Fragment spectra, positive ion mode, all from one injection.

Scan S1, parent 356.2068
81.070 57 (C6H9+)
82.066 46 (C5H8N+)
93.070 55 (C7H9+)
95.085 67 (C7H11+)
153.091 93 (C9H13O2+)
181.042 65
191.143 85 (C13H19O+ loss of C5H11NO5)
220.170 220 (C14H22NO+ loss of C4H8O5)
226.180 157 (C13H24NO2+ loss of C5H6O4)
238.180 1000 (C14H24NO2+ loss of C4H6O4)
239.184 58
290.177 49 (C17H24NO3+ loss of CH6O3)
293.138 86 (C16H21O5+ loss of C2H9NO)
308.184 139
Interpretation: Likely formula C18H29NO6 ([M+H]+, ion C18H30NO6+). Eluted at 3.6 min.

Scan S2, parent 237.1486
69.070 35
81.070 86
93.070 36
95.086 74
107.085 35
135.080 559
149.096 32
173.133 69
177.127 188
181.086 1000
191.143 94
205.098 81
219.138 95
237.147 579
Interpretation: No annotation. Eluted at 3.6 min.

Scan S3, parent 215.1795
55.055 47 (C4H7+ loss of C12H16)
81.070 50 (C6H9+ loss of C10H14)
83.086 284 (C6H11+ loss of C10H12)
95.086 48 (C7H11+ loss of C9H12)
105.070 92 (C8H9+ loss of C8H14)
119.086 79 (C9H11+ loss of C7H12)
121.101 43 (C9H13+ loss of C7H10)
131.086 48 (C10H11+ loss of C6H12)
133.101 848 (C10H13+ loss of C6H10)
145.101 178 (C11H13+ loss of C5H10)
147.117 213 (C11H15+ loss of C5H8)
159.117 278 (C12H15+ loss of C4H8)
173.133 75 (C13H17+ loss of C3H6)
215.180 1000 (C16H23+ (precursor))
Interpretation: The ion is C16H23+. Eluted at 3.6 min.

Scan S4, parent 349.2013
95.086 179 (C7H11+)
107.086 254 (C8H11+)
133.101 188 (C10H13+)
145.101 180 (C11H13+)
147.081 320 (C10H11O+)
147.117 233 (C11H15+)
267.175 304 (C19H23O+ loss of CH6O4)
285.185 344 (C19H25O2+ loss of CH2O2 + H2O)
295.206 176
303.195 174 (C19H27O3+ loss of CH2O2)
313.180 220 (C20H25O3+ loss of 2 H2O)
313.217 175
331.191 1000 (C20H27O4+ loss of H2O)
349.201 807 (C20H29O5+ (precursor))
Interpretation: Likely formula C20H28O5 ([M+H]+, ion C20H29O5+). Eluted at 3.6 min.

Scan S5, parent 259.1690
81.070 382 (C6H9+ loss of C11H14O2)
105.070 167 (C8H9+ loss of C9H14O2)
131.085 159 (C10H11+ loss of C7H12O2)
133.102 97 (C10H13+ loss of C7H10O2)
145.101 160 (C11H13+ loss of C6H10O2)
157.101 224 (C12H13+ loss of C5H10O2)
171.117 139 (C13H15+ loss of C4H8O2)
185.132 123 (C14H17+ loss of C3H6O2)
186.104 442 (C13H14O+•)
193.123 108 (C12H17O2+ loss of C5H6)
213.128 98 (C15H17O+ loss of C2H6O)
213.164 1000 (C16H21+ loss of CH2O2)
214.168 91
259.169 851 (C17H23O2+ (precursor))
Interpretation: Likely formula C17H22O2 ([M+H]+, ion C17H23O2+). Eluted at 3.6 min.
Candidates for C17H22O2 [M+H]+, with the chance of each: C=C1CCC2C(OC(=O)C23CC3C)C2C(=C)CCC12 (13%); C=C1CCC2C(=CCC)C(=O)OC2C2C(=C)CCC12 (4%); none of these (83%)

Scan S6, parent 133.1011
79.055 31
91.054 400 (C7H7+ loss of C3H6)
105.070 878 (C8H9+ loss of C2H4)
106.073 33
131.085 68
133.101 1000 (C10H13+ (precursor))
Interpretation: The ion is C10H13+. Eluted at 3.7 min.

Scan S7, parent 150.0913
55.018 24 (C3H3O+ loss of C6H9N)
79.055 56 (C6H7+ loss of C3H5NO)
81.070 24 (C6H9+ loss of C3H3NO)
91.054 24 (C7H7+ loss of C2H5NO)
93.070 69 (C7H9+ loss of C2H3NO)
105.070 50 (C8H9+ loss of CH3NO)
107.049 18 (C7H7O+ loss of C2H5N)
107.085 67 (C8H11+ loss of HNCO)
108.081 146 (C7H10N+ loss of C2H2O)
121.101 48
122.096 23 (C8H12N+ loss of CO)
123.080 22 (C8H11O+ loss of HCN)
131.085 21
150.091 1000 (C9H12NO+ (precursor))
Interpretation: The ion is C9H12NO+. Eluted at 3.7 min.

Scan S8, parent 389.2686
81.070 182 (C6H9+)
93.070 140 (C7H9+)
95.086 469 (C7H11+)
105.070 170 (C8H9+)
109.101 148 (C8H13+)
123.081 146 (C8H11O+)
128.071 171
157.101 173 (C12H13+)
168.102 386
353.247 1000 (C24H33O2+ loss of 2 H2O)
371.184 470
371.258 637 (C24H35O3+ loss of H2O)
372.261 141
389.273 274 (C24H37O4+ (precursor))
Interpretation: The ion is C24H37O4+. Class: Steroids and steroid derivatives. Eluted at 3.7 min.

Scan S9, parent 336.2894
58.066 110 (C3H8N+)
91.054 420 (C7H7+)
93.070 23 (C7H9+)
95.086 55 (C7H11+)
107.086 31 (C8H11+)
109.101 27 (C8H13+)
119.086 32 (C9H11+)
121.101 61 (C9H13+)
210.112 56
211.117 41
227.180 24
244.227 217 (C14H30NO2+ loss of C7H8)
319.189 60
336.290 1000 (C21H38NO2+ (precursor))
Interpretation: Likely formula C21H38NO2 ([M]+, ion C21H38NO2+). Class: Benzene and substituted derivatives. Eluted at 3.7 min.
Candidates for C21H38NO2 [M]+, with the chance of each: C[N+](C)(CCCCCCCCCCC(O)CO)Cc1ccccc1 (in silico) (21%); none of these (79%)

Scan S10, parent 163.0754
79.055 91 (C6H7+ loss of C4H4O2)
91.054 62 (C7H7+ loss of C3H4O2)
93.070 51 (C7H9+ loss of C3H2O2)
100.025 54
107.086 168 (C8H11+ loss of C2O2)
117.070 48 (C9H9+ loss of CH2O2)
121.065 50 (C8H9O+ loss of C2H2O)
121.101 58
131.049 72 (C9H7O+ loss of CH4O)
135.081 1000 (C9H11O+ loss of CO)
136.076 61
139.983 101
145.102 63
163.076 361 (C10H11O2+ (precursor))
Interpretation: The ion is C10H11O2+. Eluted at 3.7 min.

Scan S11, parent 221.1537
81.070 62 (C6H9+ loss of C8H12O2)
95.086 52 (C7H11+ loss of C7H10O2)
105.070 59 (C8H9+ loss of C6H12O2)
109.101 54 (C8H13+ loss of C6H8O2)
119.086 86 (C9H11+ loss of C5H10O2)
123.080 107 (C8H11O+ loss of C6H10O)
133.101 60 (C10H13+ loss of C4H8O2)
147.117 62 (C11H15+ loss of C3H6O2)
161.132 100 (C12H17+ loss of C2H4O2)
175.148 55 (C13H19+ loss of CH2O2)
193.159 1000 (C13H21O+ loss of CO)
194.162 64
203.144 58 (C14H19O+ loss of H2O)
221.153 336 (C14H21O2+ (precursor))
Interpretation: The ion is C14H21O2+. Eluted at 3.7 min.

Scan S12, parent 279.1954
81.070 181 (C6H9+ loss of C11H18O3)
83.086 105 (C6H11+ loss of C11H16O3)
95.086 119 (C7H11+ loss of C10H16O3)
107.086 108 (C8H11+ loss of C9H16O3)
121.102 110 (C9H13+ loss of C8H14O3)
133.101 188 (C10H13+ loss of C7H14O3)
147.117 80 (C11H15+ loss of C6H12O3)
159.117 362 (C12H15+ loss of C5H12O3)
179.107 74 (C11H15O2+ loss of C6H12O)
215.180 1000 (C16H23+ loss of CH2O2 + H2O)
216.183 84
233.191 110 (C16H25O+ loss of CH2O2)
243.174 162 (C17H23O+ loss of 2 H2O)
261.185 376 (C17H25O2+ loss of H2O)
Interpretation: Likely formula C17H26O3 ([M+H]+, ion C17H27O3+). Eluted at 3.8 min.

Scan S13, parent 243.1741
81.070 151 (C6H9+ loss of C11H14O)
105.070 71 (C8H9+ loss of C9H14O)
107.086 70 (C8H11+ loss of C9H12O)
119.086 195 (C9H11+ loss of C8H12O)
133.101 492 (C10H13+ loss of C7H10O)
145.101 235 (C11H13+ loss of C6H10O)
159.117 1000 (C12H15+ loss of C5H8O)
169.101 72 (C13H13+ loss of C4H10O)
183.117 173 (C14H15+ loss of C3H8O)
185.133 190 (C14H17+ loss of C3H6O)
197.133 282 (C15H17+ loss of C2H6O)
215.180 848 (C16H23+ loss of CO)
225.165 328 (C17H21+ loss of H2O)
243.174 831 (C17H23O+ (precursor))
Interpretation: The ion is C17H23O+. Eluted at 3.8 min.

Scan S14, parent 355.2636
81.070 114 (C6H9+)
93.070 103 (C7H9+)
95.086 111 (C7H11+)
105.070 104 (C8H9+)
107.086 106 (C8H11+)
121.101 74 (C9H13+)
133.101 83 (C10H13+)
145.101 97 (C11H13+)
147.117 89 (C11H15+)
159.117 115 (C12H15+ loss of C12H20O2)
161.133 78 (C12H17+ loss of C12H18O2)
199.149 137 (C15H19+ loss of C9H16O2)
213.164 104 (C16H21+ loss of C8H14O2)
355.263 1000 (C24H35O2+ (precursor))
Interpretation: The ion is C24H35O2+. Eluted at 3.8 min.

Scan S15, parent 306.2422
58.066 138 (C3H8N+)
91.054 543 (C7H7+)
93.070 25 (C7H9+)
95.086 36 (C7H11+)
166.087 28 (C9H12NO2+ loss of C10H20)
180.102 166 (C10H14NO2+ loss of C9H18)
181.106 64
214.180 256 (C12H24NO2+ loss of C7H8)
241.196 31 (C18H25+ loss of CH7NO2)
289.180 29
306.243 1000 (C19H32NO2+ (precursor))
Interpretation: Likely formula C19H32NO2 ([M]+, ion C19H32NO2+). Class: Benzene and substituted derivatives. Eluted at 3.8 min.
Candidates for C19H32NO2 [M]+, with the chance of each: C[N+](C)(CCCCCCCCCC(=O)O)Cc1ccccc1 (in silico) (21%); none of these (79%)

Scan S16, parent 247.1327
99.044 560 (C5H7O2+ loss of C10H12O)
101.060 176 (C5H9O2+ loss of C10H10O)
119.086 217 (C9H11+ loss of C6H8O3)
133.065 229 (C9H9O+ loss of C6H10O2)
145.065 224 (C10H9O+ loss of C5H10O2)
159.117 399 (C12H15+ loss of C3H4O3)
169.102 175 (C13H13+ loss of C2H6O3)
183.117 192 (C14H15+ loss of CH2O2 + H2O)
185.096 347 (C13H13O+ loss of C2H6O2)
187.112 715 (C13H15O+ loss of C2H4O2)
201.128 619 (C14H17O+ loss of CH2O2)
211.112 183 (C15H15O+ loss of 2 H2O)
229.123 1000 (C15H17O2+ loss of H2O)
247.134 641 (C15H19O3+ (precursor))
Interpretation: The ion is C15H19O3+. Eluted at 3.8 min.

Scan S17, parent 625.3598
83.086 104 (C6H11+)
126.092 98 (C7H12NO+)
180.102 121 (C10H14NO2+)
231.114 85 (C13H15N2O2+)
285.160 87 (C17H21N2O2+)
301.155 339 (C17H21N2O3+)
329.150 133 (C18H21N2O4+)
343.166 402 (C19H23N2O4+)
344.173 925 (C19H24N2O4+•)
345.177 72
468.250 1000 (C26H34N3O5+ loss of C8H15NO2)
469.254 129
593.334 446 (C33H45N4O6+ loss of CH4O)
594.338 76
Interpretation: Likely formula C34H48N4O7 ([M+H]+, ion C34H49N4O7+). Class: Tetrapyrroles and derivatives. Eluted at 3.8 min.

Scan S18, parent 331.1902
81.070 103 (C6H9+)
95.086 103 (C7H11+)
107.086 142 (C8H11+)
133.102 99 (C10H13+ loss of C10H14O4)
147.080 144 (C10H11O+ loss of C10H16O3)
175.112 124 (C12H15O+ loss of C8H12O3)
209.132 99 (C16H17+ loss of C4H10O4)
211.112 322 (C15H15O+ loss of C5H12O3)
249.165 105 (C19H21+ loss of CH6O4)
267.174 869 (C19H23O+ loss of CH2O2 + H2O)
285.185 517 (C19H25O2+ loss of CH2O2)
313.180 185 (C20H25O3+ loss of H2O)
313.217 106
331.191 1000 (C20H27O4+ (precursor))
Interpretation: Likely formula C20H26O4 ([M+H]+, ion C20H27O4+). Eluted at 3.8 min.
Candidates for C20H26O4 [M+H]+, with the chance of each: 15-Hydroxy-7-oxodehydroabietic acid, CC(C)(O)c1ccc2c(c1)C(=O)CC1C(C)(C(=O)O)CCCC21C (34%); C=C1C(=O)C23CCC4C(C)(C(=O)O)CCCC4(C)C2=CCC1(O)C3 (9%); C=C(CO)c1ccc2c(c1)C(O)CC1C(C)(C(=O)O)CCCC21C (7%); C=C1C(=O)C23CC1CC=C2C1(C)CCCC(C)(C(=O)O)C1C(O)C3 (4%); none of these (46%)

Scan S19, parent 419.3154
83.086 334 (C6H11+)
95.086 600 (C7H11+)
107.086 342 (C8H11+)
109.102 296 (C8H13+)
129.091 584 (C7H13O2+)
145.101 315 (C11H13+)
159.117 490 (C12H15+)
199.148 283 (C15H19+)
227.179 303 (C17H23+ loss of C9H20O4)
295.144 744
365.285 494 (C26H37O+ loss of 3 H2O)
383.296 1000 (C26H39O2+ loss of 2 H2O)
401.308 869
419.315 409 (C26H43O4+ (precursor))
Interpretation: The ion is C26H43O4+. Eluted at 3.8 min.

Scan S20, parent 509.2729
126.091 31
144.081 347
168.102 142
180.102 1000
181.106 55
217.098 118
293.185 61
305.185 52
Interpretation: Unknown. Eluted at 3.9 min.

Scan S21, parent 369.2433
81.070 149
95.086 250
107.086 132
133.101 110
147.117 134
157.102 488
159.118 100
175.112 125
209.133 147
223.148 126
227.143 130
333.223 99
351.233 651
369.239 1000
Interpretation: Not annotated. Eluted at 3.9 min.

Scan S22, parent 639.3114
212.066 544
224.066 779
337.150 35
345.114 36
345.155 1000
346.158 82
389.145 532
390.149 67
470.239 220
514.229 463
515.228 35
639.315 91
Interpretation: Not annotated. Eluted at 3.9 min.

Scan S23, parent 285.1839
81.070 152 (C6H9+)
95.086 186 (C7H11+ loss of C12H14O2)
107.086 88 (C8H11+ loss of C11H14O2)
109.101 301 (C8H13+ loss of C11H12O2)
147.117 88 (C11H15+ loss of C8H10O2)
157.101 76 (C12H13+ loss of C7H12O2)
163.076 78 (C10H11O2+ loss of C9H14)
183.117 170 (C14H15+ loss of C5H10O2)
197.133 141 (C15H17+ loss of C4H8O2)
203.106 188 (C13H15O2+ loss of C6H10)
239.180 226 (C18H23+ loss of CH2O2)
241.158 149 (C17H21O+ loss of C2H4O)
267.175 217 (C19H23O+ loss of H2O)
285.185 1000 (C19H25O2+ (precursor))
Interpretation: The ion is C19H25O2+. Eluted at 3.9 min.

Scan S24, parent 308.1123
101.023 119 (C4H5O3+)
162.092 354 (C10H12NO+ loss of C5H6O5)
163.095 94
174.092 100 (C11H12NO+ loss of C4H6O5)
180.102 159 (C10H14NO2+ loss of C5H4O4)
188.107 46 (C12H14NO+ loss of C3H4O5)
206.081 154 (C11H12NO3+ loss of C4H6O3)
216.102 1000 (C13H14NO2+ loss of C2H4O4)
244.097 399 (C14H14NO3+ loss of CH2O2 + H2O)
262.107 517 (C14H16NO4+ loss of CH2O2)
289.180 114
290.103 411 (C15H16NO5+ loss of H2O)
290.212 102
308.113 649 (C15H18NO6+ (precursor))
Interpretation: The ion is C15H18NO6+. Eluted at 4.0 min.

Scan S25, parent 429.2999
81.070 438 (C6H9+)
93.070 249 (C7H9+)
95.086 365 (C7H11+)
107.086 295 (C8H11+)
121.102 242 (C9H13+)
145.102 269 (C11H13+)
157.102 290 (C12H13+)
159.117 480 (C12H15+)
161.133 270 (C12H17+)
183.118 269 (C14H15+)
199.150 243
211.150 309
393.280 265 (C27H37O2+ loss of 2 H2O)
411.291 1000 (C27H39O3+ loss of H2O)
Interpretation: Level 3: related to the [M+H-H2O]+ ion of Gitoxigenin, CC12CCC(O)CC1CCC1C2CCC2(C)C(C3=CC(=O)OC3)C(O)CC12O, with +C4H8 (+56.0626 Da). Ion formula C27H41O4+. The formula is firmer than the structure. Eluted at 4.0 min.

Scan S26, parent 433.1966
95.086 143 (C7H11+)
101.024 193 (C4H5O3+)
109.101 135 (C8H13+)
166.086 742 (C9H12NO2+)
206.082 230 (C11H12NO3+)
220.097 175 (C12H14NO3+)
248.092 189 (C13H14NO4+ loss of C9H15NO3)
266.102 1000 (C13H16NO5+ loss of C9H13NO2)
290.103 252 (C15H16NO5+ loss of C7H13NO2)
294.097 473 (C14H16NO6+ loss of C8H13NO)
308.113 273 (C15H18NO6+ loss of C7H11NO)
379.300 197
397.309 165
433.193 320 (C22H29N2O7+ (precursor))
Interpretation: The ion is C22H29N2O7+. Eluted at 4.0 min.

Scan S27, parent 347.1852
107.086 37
159.081 119 (C11H11O+ loss of C9H16O4)
161.060 132 (C10H9O2+ loss of C10H18O3)
187.112 53 (C13H15O+ loss of C7H12O4)
201.091 1000 (C13H13O2+ loss of C7H14O3)
202.095 62
213.091 80 (C14H13O2+ loss of C6H14O3)
219.102 49 (C13H15O3+ loss of C7H12O2)
227.107 100 (C15H15O2+ loss of C5H12O3)
265.159 46 (C19H21O+ loss of CH6O4)
283.169 132 (C19H23O2+ loss of CH2O2 + H2O)
329.175 627 (C20H25O4+ loss of H2O)
330.177 66
347.186 138 (C20H27O5+ (precursor))
Interpretation: The ion is C20H27O5+. Class: Prenol lipids. Eluted at 4.0 min.

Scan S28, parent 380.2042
81.070 115 (C6H9+)
95.086 127 (C7H11+)
105.070 106 (C8H9+)
109.101 230 (C8H13+)
119.085 104 (C9H11+)
143.086 115 (C11H11+)
145.101 195 (C11H13+)
157.101 140 (C12H13+)
171.117 155 (C13H15+)
197.133 104 (C15H17+ loss of C9H13NOS)
225.164 107 (C17H21+ loss of C7H9NOS)
251.179 112 (C19H23+ loss of C5H7NOS)
253.195 153 (C19H25+ loss of C5H5NOS)
380.205 1000 (C24H30NOS+ (precursor))
Interpretation: Best formula C24H29NOS as [M+H]+; not identified further. Eluted at 4.0 min.

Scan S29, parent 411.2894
81.070 359 (C6H9+)
95.086 158 (C7H11+)
101.060 160 (C5H9O2+)
113.096 164 (C7H13O+)
131.086 166 (C10H11+)
145.101 160 (C11H13+)
157.101 692 (C12H13+)
159.117 274 (C12H15+)
183.117 147 (C14H15+)
197.133 145 (C15H17+)
211.148 194 (C16H19+)
252.188 141 (C19H24+•)
253.196 197 (C19H25+ loss of C8H14O3)
411.289 1000 (C27H39O3+ (precursor))
Interpretation: The ion is C27H39O3+. Class: Steroids and steroid derivatives. Eluted at 4.0 min.

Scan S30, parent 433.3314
81.070 312 (C6H9+)
95.086 279 (C7H11+)
107.086 302 (C8H11+)
109.101 502 (C8H13+)
145.101 348 (C11H13+)
147.117 182 (C11H15+)
159.117 296 (C12H15+)
171.117 261 (C13H15+)
251.180 209
253.195 400
266.102 261
379.300 994 (C27H39O+ loss of 3 H2O)
397.311 1000 (C27H41O2+ loss of 2 H2O)
415.322 794 (C27H43O3+ loss of H2O)
Interpretation: The ion is C27H45O4+. Eluted at 4.0 min.

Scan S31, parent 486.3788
81.070 128 (C6H9+)
95.086 112 (C7H11+)
109.101 232 (C8H13+)
145.101 134 (C11H13+)
159.117 125 (C12H15+)
171.117 111 (C13H15+)
253.195 210 (C19H25+)
379.300 849
380.304 110
397.311 1000 (C27H41O2+ loss of H11NO4)
398.314 101
415.321 893 (C27H43O3+ loss of H9NO3)
416.327 115
445.255 174
Interpretation: Likely formula C27H48O6 ([M+NH4]+, ion C27H52NO6+). Eluted at 4.0 min.

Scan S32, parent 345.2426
107.087 126
121.103 171
145.101 146 (C11H13+)
147.117 260 (C11H15+ loss of C11H18O3)
159.117 392 (C12H15+ loss of C10H18O3)
161.133 243 (C12H17+ loss of C10H16O3)
173.133 213 (C13H17+ loss of C9H16O3)
253.195 705 (C19H25+ loss of C3H8O3)
271.206 229 (C19H27O+ loss of C3H6O2)
281.226 194 (C21H29+ loss of CH2O2 + H2O)
299.237 193 (C21H31O+ loss of CH2O2)
309.221 149 (C22H29O+ loss of 2 H2O)
327.232 1000 (C22H31O2+ loss of H2O)
345.243 334 (C22H33O3+ (precursor))
Interpretation: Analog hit: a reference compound | CC1(C(=O)O)CCCC2(C)C1CCC13CC(CCC21)C1(CO)OC31 | [M+H-H2O]+ | delta +28.0313 | +C2H4. That gives C22H33O3+. The formula is firmer than the structure. Eluted at 4.0 min.

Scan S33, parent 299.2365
81.070 143 (C6H9+)
95.086 130 (C7H11+)
107.086 143 (C8H11+ loss of C13H20O)
109.101 136 (C8H13+ loss of C13H18O)
121.101 192 (C9H13+ loss of C12H18O)
135.117 133 (C10H15+ loss of C11H16O)
145.101 188 (C11H13+ loss of C10H18O)
147.117 162 (C11H15+ loss of C10H16O)
159.117 150 (C12H15+ loss of C9H16O)
171.117 125 (C13H15+ loss of C8H16O)
201.164 143 (C15H21+ loss of C6H10O)
253.195 146 (C19H25+ loss of C2H6O)
281.226 643 (C21H29+ loss of H2O)
299.237 1000 (C21H31O+ (precursor))
Interpretation: The ion is C21H31O+. Class: Steroids and steroid derivatives. Eluted at 4.0 min.

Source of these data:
Source: Rattus norvegicus
Instrument: Q Exactive
Preparation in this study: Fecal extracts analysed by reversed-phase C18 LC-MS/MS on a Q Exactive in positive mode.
Material: feces
Treatment: prebiotic diet
Setting: normal light-dark cycle
Data set: ONR Primary - Rat - fecal
